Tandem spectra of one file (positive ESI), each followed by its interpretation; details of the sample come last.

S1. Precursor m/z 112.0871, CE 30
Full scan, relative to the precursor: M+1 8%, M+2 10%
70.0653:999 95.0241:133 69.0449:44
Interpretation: The ion is C5H10N3+. tR 5.6 min.

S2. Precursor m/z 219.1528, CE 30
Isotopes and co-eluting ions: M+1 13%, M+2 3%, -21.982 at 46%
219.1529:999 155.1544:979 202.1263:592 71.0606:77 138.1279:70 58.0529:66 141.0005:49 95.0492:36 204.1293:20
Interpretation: Ion C10H23N2OS+, likely [M+H]+ of C10H22N2OS; structure open. tR 5.6 min.
Chance of each structure for C10H22N2OS [M+H]+: 0.19 C[S+]([O-])CCCCCCCCC(=N)N (in silico) | 0.03 C[S+]([O-])CCCCCCCCC=NN (in silico) | 0.78 none of these

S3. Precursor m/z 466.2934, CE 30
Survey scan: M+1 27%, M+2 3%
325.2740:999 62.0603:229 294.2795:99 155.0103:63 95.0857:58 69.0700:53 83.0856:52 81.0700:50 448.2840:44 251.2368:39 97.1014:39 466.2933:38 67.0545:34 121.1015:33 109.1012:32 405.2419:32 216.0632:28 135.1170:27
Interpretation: LPE 17:1, C22H44NO7P, [M+H]+; lysophosphatidylethanolamine by its class-specific fragments. tR 5.7 min.

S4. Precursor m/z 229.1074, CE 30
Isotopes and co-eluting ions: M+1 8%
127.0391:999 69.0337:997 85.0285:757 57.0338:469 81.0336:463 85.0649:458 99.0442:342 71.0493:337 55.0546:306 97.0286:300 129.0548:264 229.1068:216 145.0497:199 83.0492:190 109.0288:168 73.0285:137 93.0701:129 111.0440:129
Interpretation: The ion is C11H17O5+. tR 5.6 min.

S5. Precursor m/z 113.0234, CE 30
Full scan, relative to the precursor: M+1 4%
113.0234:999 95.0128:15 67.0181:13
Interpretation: Ion C5H5O3+, likely [M+H]+ of C5H4O3; structure open. tR 5.6 min.
Chance of each structure for C5H4O3 [M+H]+: 0.09 3-Hydroxy-4H-pyran-4-one, O=c1ccocc1O | 0.04 3-hydroxy-2H-pyran-2-one, O=c1occcc1O | 0.04 5-hydroxypyran-2-one, O=c1ccc(O)co1 | 0.83 none of these

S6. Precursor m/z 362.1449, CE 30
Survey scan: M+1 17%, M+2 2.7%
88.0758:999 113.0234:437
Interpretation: Ion formula probably C15H24NO9+. tR 5.6 min.

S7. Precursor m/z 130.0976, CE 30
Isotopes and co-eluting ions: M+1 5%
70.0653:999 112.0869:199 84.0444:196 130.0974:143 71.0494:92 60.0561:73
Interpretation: Ion C5H12N3O+, likely [M+H]+ of C5H11N3O; structure open. tR 5.6 min.
Chance of each structure for C5H11N3O [M+H]+: 0.18 4-guanidinobutanal, N=C(N)NCCCC=O | 0.15 2-hydroxypyrrolidine-1-carboximidamide, N=C(N)N1CCCC1O | 0.67 none of these

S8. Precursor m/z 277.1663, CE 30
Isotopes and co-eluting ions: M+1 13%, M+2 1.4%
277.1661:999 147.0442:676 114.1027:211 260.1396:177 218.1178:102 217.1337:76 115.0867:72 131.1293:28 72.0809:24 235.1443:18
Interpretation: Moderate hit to Coumaroyl agmatine, NC(N)=NCCCCNC(=O)C=Cc1ccc(O)cc1; C14H20N4O2 as [M+H]+. The formula is firmer than the structure. tR 5.6 min.

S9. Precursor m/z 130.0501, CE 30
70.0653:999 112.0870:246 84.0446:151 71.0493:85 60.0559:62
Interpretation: The ion is C5H8NO3+. tR 5.6 min.
Chance of each structure: 0.22 Pyroglutamic acid, O=C1CCC(C(=O)O)N1 as [M+H]+ | 0.09 glutamic acid, NC(CCC(=O)O)C(=O)O as [M+H-H2O]+ | 0.04 4-Oxoproline, O=C1CNC(C(=O)O)C1 as [M+H]+ | 0.65 none of these

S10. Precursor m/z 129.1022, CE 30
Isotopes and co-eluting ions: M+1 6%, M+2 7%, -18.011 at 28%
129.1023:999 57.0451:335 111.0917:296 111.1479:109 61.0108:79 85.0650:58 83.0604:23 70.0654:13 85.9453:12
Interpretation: The ion is C6H13N2O+. tR 5.7 min.

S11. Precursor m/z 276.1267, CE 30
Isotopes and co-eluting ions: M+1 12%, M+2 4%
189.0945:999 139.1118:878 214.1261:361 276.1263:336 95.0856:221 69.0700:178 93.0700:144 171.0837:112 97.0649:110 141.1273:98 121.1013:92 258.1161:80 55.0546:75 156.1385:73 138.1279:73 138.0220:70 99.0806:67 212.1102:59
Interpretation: The ion is C12H22NO4S+. tR 5.7 min.

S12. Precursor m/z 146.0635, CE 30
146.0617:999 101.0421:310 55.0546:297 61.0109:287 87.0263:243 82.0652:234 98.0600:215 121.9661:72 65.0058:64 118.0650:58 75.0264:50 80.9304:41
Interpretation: Not annotated. tR 5.6 min.

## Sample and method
Species: Arabidopsis thaliana
Instrument: Thermo Q Exactive HF hybrid Orbitrap
Material: plant tissue
Method: HILIC amide, positive mode
Data set: Arabidopsis Nit1 knockout metabolomics
Accession: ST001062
